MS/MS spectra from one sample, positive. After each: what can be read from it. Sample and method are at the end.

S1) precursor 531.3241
    peak_mz 531.3236 relInt 999 ann C22H43N8O7+ (precursor)
    peak_mz 70.0650 relInt 553 ann C4H8N+
    peak_mz 115.0862 relInt 274 ann C5H11N2O+
    peak_mz 74.0598 relInt 265 ann C3H8NO+
    peak_mz 418.2394 relInt 163 ann C16H32N7O6+ (loss of C6H11NO)
    peak_mz 86.0962 relInt 125 ann C5H12N+
    peak_mz 84.0442 relInt 116 ann C4H6NO+
    peak_mz 112.0866 relInt 105 ann C5H10N3+
    peak_mz 175.1184 relInt 93 ann C6H15N4O2+
    peak_mz 143.0812 relInt 91 ann C6H11N2O2+
    peak_mz 271.1757 relInt 79 ann C12H23N4O3+
    peak_mz 129.1019 relInt 78 ann C6H13N2O+
    peak_mz 288.1547 relInt 77 ann C12H22N3O5+
    peak_mz 241.1285 relInt 66
    peak_mz 72.0806 relInt 65 ann C4H10N+
    peak_mz 158.0919 relInt 59 ann C6H12N3O2+
    peak_mz 259.1388 relInt 58 ann C10H19N4O4+
    peak_mz 84.0805 relInt 53 ann C5H10N+
    peak_mz 173.0917 relInt 44 ann C7H13N2O3+
    peak_mz 116.0702 relInt 43 ann C5H10NO2+
    peak_mz 56.0496 relInt 41 ann C3H6N+
    peak_mz 141.1019 relInt 40 ann C7H13N2O+
    peak_mz 113.0705 relInt 40 ann C5H9N2O+
    peak_mz 129.0656 relInt 34 ann C5H9N2O2+
    peak_mz 155.0810 relInt 34 ann C7H11N2O2+
    peak_mz 145.0964 relInt 32 ann C6H13N2O2+
    peak_mz 169.0967 relInt 30 ann C8H13N2O2+
    peak_mz 128.0815 relInt 28 ann C5H10N3O+
-> Likely formula C22H42N8O7 ([M+H]+, ion C22H43N8O7+). Confidence 0.93. Elutes at 1.0 min.
Possible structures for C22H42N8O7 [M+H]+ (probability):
- CC(C)CC(NC(=O)C(CCCNC(=N)N)NC(=O)C(NC(=O)C(C)NC(=O)C(C)N)C(C)O)C(=O)O (in silico) (8%)
- CCC(C)C(NC(=O)C(CCCNC(=N)N)NC(=O)C(NC(=O)C(C)NC(=O)C(C)N)C(C)O)C(=O)O (in silico) (4%)
- not listed (88%)

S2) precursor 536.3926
    peak_mz 86.0962 relInt 999 ann C5H12N+
    peak_mz 146.1172 relInt 704 ann C7H16NO2+
    peak_mz 149.0229 relInt 116 ann C8H5O3+
    peak_mz 70.0650 relInt 88 ann C4H8N+
    peak_mz 72.0806 relInt 36
    peak_mz 120.0805 relInt 31
    peak_mz 84.0805 relInt 30
-> Ion formula probably C31H54NO6+. Confidence 0.75. Elutes at 1.1 min.

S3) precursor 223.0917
    peak_mz 61.0397 relInt 999
    peak_mz 205.0490 relInt 241
    peak_mz 120.0805 relInt 144
    peak_mz 97.0282 relInt 80 ann C5H5O2+ (loss of C2H10N2O4)
    peak_mz 81.0333 relInt 78 ann C5H5O+ (loss of C2H10N2O5)
    peak_mz 72.0806 relInt 70 ann C4H10N+ (loss of C3H5NO6)
    peak_mz 121.0645 relInt 68
    peak_mz 177.0543 relInt 63
    peak_mz 205.0839 relInt 57
    peak_mz 121.0282 relInt 56
    peak_mz 223.0948 relInt 53
    peak_mz 85.0282 relInt 52 ann C4H5O2+ (loss of C3H10N2O4)
    peak_mz 86.0962 relInt 50 ann C5H12N+ (loss of C2H3NO6)
    peak_mz 69.0334 relInt 49 ann C4H5O+ (loss of C3H10N2O5)
    peak_mz 149.0595 relInt 47
    peak_mz 109.0282 relInt 44 ann C6H5O2+ (loss of CH10N2O4)
    peak_mz 166.0857 relInt 42
    peak_mz 111.0438 relInt 39
    peak_mz 84.0806 relInt 36
    peak_mz 91.0539 relInt 36
    peak_mz 95.0489 relInt 36
    peak_mz 127.0386 relInt 35
    peak_mz 135.0439 relInt 32
    peak_mz 70.0650 relInt 32
    peak_mz 79.0541 relInt 31
    peak_mz 107.0490 relInt 30
-> Likely formula C7H14N2O6 ([M+H]+, ion C7H15N2O6+). Likely class: Organooxygen compounds. Confidence 0.92. Elutes at 1.1 min.
Possible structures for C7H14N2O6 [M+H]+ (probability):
- NC(=O)NC1OC(CO)C(O)C(O)C1O (10%)
- N=C(N)OC1OC(CO)C(O)C(O)C1O (in silico) (3%)
- not listed (87%)

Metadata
Organism: Mus musculus
Acquired on: Q Exactive
Preparation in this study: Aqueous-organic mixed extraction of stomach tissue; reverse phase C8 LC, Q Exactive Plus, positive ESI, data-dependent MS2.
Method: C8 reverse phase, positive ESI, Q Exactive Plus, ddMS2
Material: stomach tissue
Project: Mice GIMap Stomach Positive
